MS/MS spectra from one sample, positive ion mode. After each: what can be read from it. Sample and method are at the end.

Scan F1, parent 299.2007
81.0702 33 <C6H9+> | 83.0857 49 <C6H11+> | 91.0543 32 <C7H7+> | 93.0700 38 <C7H9+> | 95.0857 57 <C7H11+> | 119.0856 34 <C9H11+> | 129.0699 39 <C10H9+> | 131.0856 36 | 143.0857 51 <C11H11+> | 157.1013 41 <C12H13+> | 171.1170 36 <C13H15+> | 187.0756 32 <C12H11O2+> | 243.0656 45 | 299.2009 100 <C20H27O2+ precursor>
What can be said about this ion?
Composition C20H27O2+; not identified further. RT = 8.3 min

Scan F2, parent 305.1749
81.0701 20 <C6H9+> | 93.0700 20 <C7H9+> | 109.0650 55 <C7H9O+> | 119.0856 24 <C9H11+> | 133.1012 19 | 145.1013 20 | 151.0755 69 <C9H11O2+> | 159.1168 18 <C12H15+> | 161.0963 19 <C11H13O+> | 227.1434 20 <C16H19O+> | 245.1542 28 <C16H21O2+> | 259.1697 23 <C17H23O2+> | 287.1642 52 <C18H23O3+> | 305.1745 100 <C18H25O4+ precursor>
What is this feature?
Composition C18H25O4+; not identified further. RT = 8.2 min

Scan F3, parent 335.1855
81.0701 5 <C6H9+> | 97.0285 62 <C5H5O2+> | 107.0856 5 <C8H11+> | 119.0857 4 <C9H11+> | 121.0648 6 <C8H9O+> | 123.0804 5 <C8H11O+> | 129.0547 12 <C6H9O3+> | 149.0598 17 <C9H9O2+> | 191.1067 4 <C12H15O2+> | 205.1224 22 <C13H17O2+> | 219.1018 16 <C13H15O3+> | 233.1174 100 <C14H17O3+> | 303.1593 21 <C18H23O4+> | 335.1853 62 <C19H27O5+ precursor>
Which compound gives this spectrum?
Composition C19H27O5+; not identified further. RT = 8.6 min

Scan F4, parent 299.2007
93.0700 24 <C7H9+> | 95.0856 22 <C7H11+> | 119.0856 21 <C9H11+> | 129.0700 24 <C10H9+> | 131.0856 21 | 133.1012 18 | 143.0856 29 <C11H11+> | 145.1012 24 | 157.1014 27 <C12H13+> | 169.1011 20 <C13H13+> | 171.1170 31 <C13H15+> | 185.1325 21 <C14H17+> | 281.1901 26 <C20H25O+> | 299.2008 100 <C20H27O2+ precursor>
Which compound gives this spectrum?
Composition C20H27O2+; not identified further. RT = 8.6 min

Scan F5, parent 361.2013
93.0699 7 <C7H9+> | 99.0442 8 <C5H7O2+> | 107.0856 7 <C8H11+> | 127.0391 100 <C6H7O3+> | 159.1169 12 <C12H15+> | 161.0963 21 <C11H13O+> | 179.1068 11 <C11H15O2+> | 217.1589 7 <C15H21O+> | 235.1696 11 <C15H23O2+> | 269.1538 16 <C18H21O2+> | 273.1124 11 <C16H17O4+> | 311.1642 8 <C20H23O3+> | 329.1750 23 <C20H25O4+> | 361.2013 70 <C21H29O5+ precursor>
Identity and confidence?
Composition C21H29O5+; not identified further. RT = 8.4 min

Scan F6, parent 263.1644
107.0858 10 <C8H11+> | 119.0857 16 <C9H11+> | 133.1012 13 | 135.0806 10 | 145.1014 10 | 147.0806 13 <C10H11O+> | 157.1014 11 <C12H13+> | 161.0963 17 <C11H13O+> | 185.1327 10 <C14H17+> | 189.0911 12 <C12H13O2+> | 203.1069 13 <C13H15O2+> | 203.1433 13 <C14H19O+> | 245.1542 24 <C16H21O2+> | 263.1642 100 <C16H23O3+ precursor>
Best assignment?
Composition C16H23O3+; not identified further. RT = 8.2 min

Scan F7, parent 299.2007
93.0700 16 <C7H9+> | 95.0856 18 <C7H11+> | 117.0699 16 <C9H9+> | 129.0700 20 <C10H9+> | 131.0856 20 | 143.0857 20 <C11H11+> | 157.1013 23 <C12H13+> | 169.1013 21 <C13H13+> | 171.1170 22 <C13H15+> | 183.1171 16 <C14H15+> | 185.1326 17 <C14H17+> | 187.1120 16 <C13H15O+> | 281.1903 22 <C20H25O+> | 299.2005 100 <C20H27O2+ precursor>
Annotation?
Composition C20H27O2+; not identified further. RT = 8.5 min

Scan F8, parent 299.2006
91.0543 20 <C7H7+> | 93.0700 20 <C7H9+> | 129.0699 25 <C10H9+> | 131.0856 22 | 143.0856 29 <C11H11+> | 157.1013 25 <C12H13+> | 169.1013 24 <C13H13+> | 171.1169 28 <C13H15+> | 183.1169 20 <C14H15+> | 185.0964 20 <C13H13O+> | 187.1119 26 <C13H15O+> | 229.1226 23 <C15H17O2+> | 281.1900 28 <C20H25O+> | 299.2007 100 <C20H27O2+ precursor>
Identity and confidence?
Composition C20H27O2+; not identified further. RT = 8.7 min

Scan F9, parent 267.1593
95.0492 14 <C6H7O+> | 103.0391 27 <C4H7O3+> | 107.0856 9 <C8H11+> | 109.0650 9 <C7H9O+> | 121.1013 15 | 147.1170 10 <C11H15+> | 165.1276 100 <C11H17O+> | 193.0862 27 <C11H13O3+> | 203.1434 21 <C14H19O+> | 207.1380 9 <C13H19O2+> | 221.1539 11 <C14H21O2+> | 231.1384 16 <C15H19O2+> | 249.1487 58 <C15H21O3+> | 267.1593 59 <C15H23O4+ precursor>
Identity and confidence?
Composition C15H23O4+; not identified further. RT = 8.4 min

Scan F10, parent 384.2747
91.0543 60 <C7H7+> | 93.0699 38 <C7H9+> | 105.0699 71 <C8H9+> | 117.0699 35 <C9H9+> | 119.0856 65 <C9H11+> | 131.0856 41 | 145.1012 57 | 147.1169 100 <C11H15+> | 149.0962 35 <C10H13O+> | 157.1013 35 <C12H13+> | 169.1012 44 <C13H13+> | 187.1118 39 <C13H15O+> | 205.1223 54 <C13H17O2+> | 299.2007 45 <C20H27O2+>
Which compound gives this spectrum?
C21H38NO5+; most likely C21H34O5 as [M+NH4]+. No structure assigned. RT = 8.4 min

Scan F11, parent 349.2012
81.0701 38 <C6H9+> | 91.0543 44 <C7H7+> | 93.0700 38 <C7H9+> | 95.0856 48 <C7H11+> | 97.0649 55 <C6H9O+> | 105.0700 41 <C8H9+> | 107.0857 35 <C8H11+> | 113.0962 42 <C7H13O+> | 119.0857 46 <C9H11+> | 131.0856 46 | 145.1012 44 | 155.1067 100 <C9H15O2+> | 171.1169 35 <C13H15+> | 349.2012 59 <C20H29O5+ precursor>
Identity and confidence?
C20H29O5+; most likely C20H28O5 as [M+H]+. No structure assigned. RT = 8.7 min

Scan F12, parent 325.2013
107.0856 76 <C8H11+> | 119.0856 46 <C9H11+> | 121.1013 51 | 135.0805 45 | 149.0962 64 <C10H13O+> | 159.1170 46 <C12H15+> | 163.0754 53 <C10H11O2+> | 187.1118 49 | 203.1433 61 <C14H19O+> | 205.1225 96 <C13H17O2+> | 217.1590 51 <C15H21O+> | 233.1172 53 | 251.1275 54 <C14H19O4+> | 289.1794 100 <C18H25O3+>
Identity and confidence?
Composition C18H29O5+; not identified further. RT = 8.2 min

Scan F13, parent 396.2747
79.0545 53 <C6H7+> | 81.0701 57 <C6H9+> | 91.0543 100 <C7H7+> | 93.0700 66 <C7H9+> | 105.0700 67 <C8H9+> | 117.0700 85 <C9H9+> | 119.0857 99 <C9H11+> | 129.0700 56 <C10H9+> | 131.0857 81 | 143.0857 70 <C11H11+> | 145.1013 80 | 147.0805 63 <C10H11O+> | 161.0963 49 <C11H13O+> | 169.1013 89 <C13H13+>
Best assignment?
Composition C22H38NO5+; not identified further. RT = 8.4 min

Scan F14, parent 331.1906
79.0545 23 <C6H7+> | 81.0701 27 <C6H9+> | 91.0543 25 <C7H7+> | 93.0700 27 <C7H9+> | 97.0649 25 <C6H9O+> | 105.0700 28 <C8H9+> | 107.0856 27 <C8H11+> | 117.0699 25 <C9H9+> | 119.0856 27 <C9H11+> | 131.0856 26 | 145.1013 27 | 157.1014 27 <C12H13+> | 313.1798 32 | 331.1898 100 <C20H27O4+ precursor>
Annotation?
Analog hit: Canrenoic acid | CC12CCC(=O)C=C1C=CC1C2CCC2(C)C1CCC2(O)CCC(=O)O | [M+H]+ | delta -28.0313 | -C2H4. So [M+H]+ of C20H26O4. Treat the relationship as a lead only. RT = 8.5 min

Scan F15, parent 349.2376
81.0701 66 <C6H9+> | 91.0543 80 <C7H7+> | 93.0700 82 <C7H9+> | 95.0856 62 <C7H11+> | 105.0699 72 <C8H9+> | 117.0699 77 <C9H9+> | 119.0856 72 <C9H11+> | 129.0699 80 <C10H9+> | 131.0856 100 | 133.1012 70 | 145.1013 69 | 157.1013 66 <C12H13+> | 169.1013 64 <C13H13+> | 183.1169 67 <C14H15+>
Annotation?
C21H33O4+; most likely C21H32O4 as [M+H]+. No structure assigned. RT = 8.8 min

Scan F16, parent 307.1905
81.0701 18 <C6H9+> | 93.0699 18 <C7H9+> | 99.0441 18 <C5H7O2+> | 107.0856 27 <C8H11+> | 109.0648 17 <C7H9O+> | 109.1013 19 <C8H13+> | 119.0856 18 <C9H11+> | 125.0962 20 <C8H13O+> | 135.0806 19 | 149.0961 17 <C10H13O+> | 163.0755 100 <C10H11O2+> | 175.1119 20 <C12H15O+> | 289.1796 98 <C18H25O3+> | 307.1904 36 <C18H27O4+ precursor>
Annotation?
Composition C18H27O4+; not identified further. RT = 8.7 min

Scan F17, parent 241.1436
93.0700 14 <C7H9+> | 95.0857 16 <C7H11+> | 107.0857 28 <C8H11+> | 119.0857 18 <C9H11+> | 121.1013 100 | 125.0963 36 <C8H13O+> | 135.1170 94 <C10H15+> | 145.1013 20 | 163.1119 52 <C11H15O+> | 177.1276 23 <C12H17O+> | 181.1225 34 <C11H17O2+> | 205.1226 59 <C13H17O2+> | 223.1329 36 <C13H19O3+> | 241.1439 69 <C13H21O4+ precursor>
What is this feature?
C13H21O4+; most likely C13H20O4 as [M+H]+. No structure assigned. RT = 8.3 min

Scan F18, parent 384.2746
91.0543 82 <C7H7+> | 93.0699 66 <C7H9+> | 105.0699 52 <C8H9+> | 117.0699 100 <C9H9+> | 119.0856 54 <C9H11+> | 121.1012 54 | 131.0856 79 | 133.1012 80 | 145.1012 54 | 157.1013 66 <C12H13+> | 159.1169 55 <C12H15+> | 161.0962 66 <C11H13O+> | 183.1169 73 <C14H15+> | 201.1273 61 <C14H17O+>
Best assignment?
Composition C21H38NO5+; not identified further. RT = 8.7 min

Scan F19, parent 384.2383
91.0543 100 <C7H7+> | 93.0699 71 <C7H9+> | 105.0699 83 <C8H9+> | 117.0699 92 <C9H9+> | 119.0856 74 <C9H11+> | 131.0856 85 | 133.1012 79 | 145.1012 78 | 147.1168 84 <C11H15+> | 157.1013 71 <C12H13+> | 159.1169 67 <C12H15+> | 183.1169 74 <C14H15+> | 187.1117 62 <C13H15O+> | 201.1273 63 <C14H17O+>
What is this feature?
C20H34NO6+; most likely C20H30O6 as [M+NH4]+. No structure assigned. RT = 8.6 min

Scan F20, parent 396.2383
95.0492 35 <C6H7O+> | 101.0599 19 <C5H9O2+> | 107.0492 32 <C7H7O+> | 109.0649 20 <C7H9O+> | 121.0649 38 <C8H9O+> | 129.0547 29 <C6H9O3+> | 149.0599 100 <C9H9O2+> | 161.0963 25 <C11H13O+> | 165.0912 19 <C10H13O2+> | 181.0861 26 <C10H13O3+> | 205.0861 48 <C12H13O3+> | 217.1225 35 <C14H17O2+> | 329.1750 40 <C20H25O4+> | 361.2012 25 <C21H29O5+>
What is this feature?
C21H34NO6+; most likely C21H30O6 as [M+NH4]+. No structure assigned. RT = 8.6 min

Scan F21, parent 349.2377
81.0702 61 <C6H9+> | 91.0543 55 <C7H7+> | 93.0700 52 <C7H9+> | 95.0856 41 <C7H11+> | 97.0649 100 <C6H9O+> | 105.0701 45 <C8H9+> | 107.0857 41 <C8H11+> | 109.0649 52 <C7H9O+> | 119.0857 53 <C9H11+> | 131.0857 42 | 137.0963 46 <C9H13O+> | 145.1014 57 | 187.1119 46 <C13H15O+> | 331.1912 53
What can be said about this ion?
Level 3: related to the [M+H]+ ion of Corticosterone, CC12CCC(=O)C=C1CCC1C2C(O)CC2(C)C(C(=O)CO)CCC12, with +H2 (+2.0157 Da). Formula C21H32O4, [M+H]+. The link is tentative. RT = 8.4 min

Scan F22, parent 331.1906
81.0701 25 <C6H9+> | 91.0544 20 <C7H7+> | 93.0700 23 <C7H9+> | 95.0493 20 <C6H7O+> | 105.0700 25 <C8H9+> | 107.0857 23 <C8H11+> | 119.0857 25 <C9H11+> | 133.1013 21 | 145.1014 24 | 149.0599 48 <C9H9O2+> | 161.0963 20 <C11H13O+> | 171.1171 21 <C13H15+> | 313.1801 34 <C20H25O3+> | 331.1900 100 <C20H27O4+ precursor>
Identity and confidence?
Composition C20H27O4+; not identified further. RT = 8.3 min

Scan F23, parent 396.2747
81.0701 62 <C6H9+> | 91.0543 81 <C7H7+> | 93.0699 61 <C7H9+> | 105.0699 58 <C8H9+> | 117.0699 88 <C9H9+> | 119.0856 60 <C9H11+> | 129.0699 65 <C10H9+> | 131.0856 100 | 141.0699 53 <C11H9+> | 143.0856 73 <C11H11+> | 145.1012 61 | 157.1013 53 <C12H13+> | 169.1012 73 <C13H13+> | 183.1169 52 <C14H15+>
What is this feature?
Composition C22H38NO5+; not identified further. RT = 8.3 min

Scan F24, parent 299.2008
91.0543 18 <C7H7+> | 93.0700 22 <C7H9+> | 95.0856 33 <C7H11+> | 105.0700 18 <C8H9+> | 119.0856 19 <C9H11+> | 129.0699 25 <C10H9+> | 131.0856 22 | 133.1013 17 | 143.0856 22 <C11H11+> | 157.1014 25 <C12H13+> | 169.1013 20 <C13H13+> | 171.1169 25 <C13H15+> | 281.1902 17 <C20H25O+> | 299.2007 100 <C20H27O2+ precursor>
What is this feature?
Composition C20H27O2+; not identified further. RT = 8.4 min

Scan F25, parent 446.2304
79.0545 16 <C6H7+> | 81.0701 13 <C6H9+> | 91.0543 28 <C7H7+> | 93.0700 18 <C7H9+> | 95.0857 10 <C7H11+> | 105.0700 17 <C8H9+> | 107.0856 8 <C8H11+> | 119.0857 9 <C9H11+> | 121.1013 9 | 131.0856 10 | 133.1013 19 | 147.1170 8 <C11H15+> | 274.2168 10 <C18H28NO+> | 305.2115 100 <C19H29O3+>
Which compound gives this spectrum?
LPE 16:4, C21H36NO7P, [M+H]+; lysophosphatidylethanolamine by its class-specific fragments. RT = 8.5 min

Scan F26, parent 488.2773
86.0966 20 <C5H12N+> | 91.0543 2 | 104.1070 83 <C5H14NO+> | 124.9999 9 <C2H6O4P+> | 184.0735 100 <C5H15NO4P+> | 470.2672 7 <C24H41NO6P+> | 488.2802 17 <C24H43NO7P+ precursor>
Identity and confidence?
Lipid: LPC 16:4 (C24H42NO7P, [M+H]+). RT = 8.5 min

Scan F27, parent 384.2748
91.0542 58 <C7H7+> | 105.0699 68 <C8H9+> | 117.0698 35 <C9H9+> | 119.0855 69 <C9H11+> | 131.0855 41 | 143.0856 33 <C11H11+> | 145.1012 62 | 147.1168 100 <C11H15+> | 157.1012 33 <C12H13+> | 169.1012 50 <C13H13+> | 183.1168 33 <C14H15+> | 187.1117 48 <C13H15O+> | 205.1223 73 <C13H17O2+> | 299.2006 45 <C20H27O2+>
What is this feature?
Composition C21H38NO5+; not identified further. RT = 8.4 min

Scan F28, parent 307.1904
93.0700 7 <C7H9+> | 95.0857 8 <C7H11+> | 107.0857 8 <C8H11+> | 109.0649 12 <C7H9O+> | 119.0856 8 <C9H11+> | 123.0805 8 <C8H11O+> | 135.0805 20 | 145.1013 8 | 165.0912 18 <C10H13O2+> | 191.1068 10 <C12H15O2+> | 233.1538 100 <C15H21O2+> | 271.1695 7 <C18H23O2+> | 289.1800 22 <C18H25O3+> | 307.1899 17 <C18H27O4+ precursor>
Best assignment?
Composition C18H27O4+; not identified further. RT = 8.5 min

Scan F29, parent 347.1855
81.0701 39 <C6H9+> | 91.0543 34 <C7H7+> | 93.0700 40 <C7H9+> | 105.0700 33 <C8H9+> | 107.0856 36 <C8H11+> | 109.0649 42 <C7H9O+> | 119.0857 35 <C9H11+> | 145.1015 36 | 161.0962 43 <C11H13O+> | 182.0452 47 | 238.0714 57 | 287.1645 59 <C18H23O3+> | 329.1747 66 <C20H25O4+> | 347.1846 100 <C20H27O5+ precursor>
Identity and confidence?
Composition C20H27O5+; not identified further. RT = 8.3 min

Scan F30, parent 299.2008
97.0649 24 <C6H9O+> | 129.0700 25 <C10H9+> | 131.0857 23 | 157.1014 25 <C12H13+> | 169.1014 28 <C13H13+> | 171.1170 23 <C13H15+> | 183.1170 26 <C14H15+> | 185.0963 48 <C13H13O+> | 187.1119 22 <C13H15O+> | 201.1275 21 <C14H17O+> | 211.1120 30 <C15H15O+> | 229.1227 63 <C15H17O2+> | 281.1904 34 <C20H25O+> | 299.2006 100 <C20H27O2+ precursor>
Identity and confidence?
Composition C20H27O2+; not identified further. RT = 8.8 min

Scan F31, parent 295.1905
79.0545 21 <C6H7+> | 81.0701 21 <C6H9+> | 91.0543 17 <C7H7+> | 93.0700 14 <C7H9+> | 107.0492 100 <C7H7O+> | 133.1012 19 | 147.0805 16 <C10H11O+> | 157.1014 19 <C12H13+> | 159.0806 14 <C11H11O+> | 161.0962 13 <C11H13O+> | 175.1119 22 <C12H15O+> | 185.0962 20 | 203.1067 15 | 221.1174 16 <C13H17O3+>
Identity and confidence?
Composition C17H27O4+; not identified further. RT = 8.8 min

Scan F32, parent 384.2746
91.0543 78 <C7H7+> | 93.0699 55 <C7H9+> | 105.0699 53 <C8H9+> | 117.0699 100 <C9H9+> | 119.0856 57 <C9H11+> | 129.0699 65 <C10H9+> | 131.0856 96 | 133.1012 71 | 141.0699 47 <C11H9+> | 143.0856 78 <C11H11+> | 145.1012 65 | 157.1013 64 <C12H13+> | 161.0962 66 <C11H13O+> | 183.1169 50 <C14H15+>
Best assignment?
Composition C21H38NO5+; not identified further. RT = 8.8 min

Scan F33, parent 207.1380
85.0286 12 <C4H5O2+> | 93.0700 6 <C7H9+> | 107.0857 7 <C8H11+> | 109.1013 6 <C8H13+> | 119.0857 7 <C9H11+> | 123.0805 7 <C8H11O+> | 123.1170 10 <C9H15+> | 147.0806 5 <C10H11O+> | 147.1170 10 <C11H15+> | 149.0963 8 <C10H13O+> | 151.1120 8 <C10H15O+> | 165.1277 6 <C11H17O+> | 189.1276 9 <C13H17O+> | 207.1384 100 <C13H19O2+ precursor>
Annotation?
Composition C13H19O2+; not identified further. RT = 8.3 min

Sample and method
Source given for the study: Ocean Environmental Samples
Mass spectrometer: Q Exactive
This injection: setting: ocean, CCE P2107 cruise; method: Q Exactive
Dataset: 220420 CCEP2107JA EnvMetabOrbi
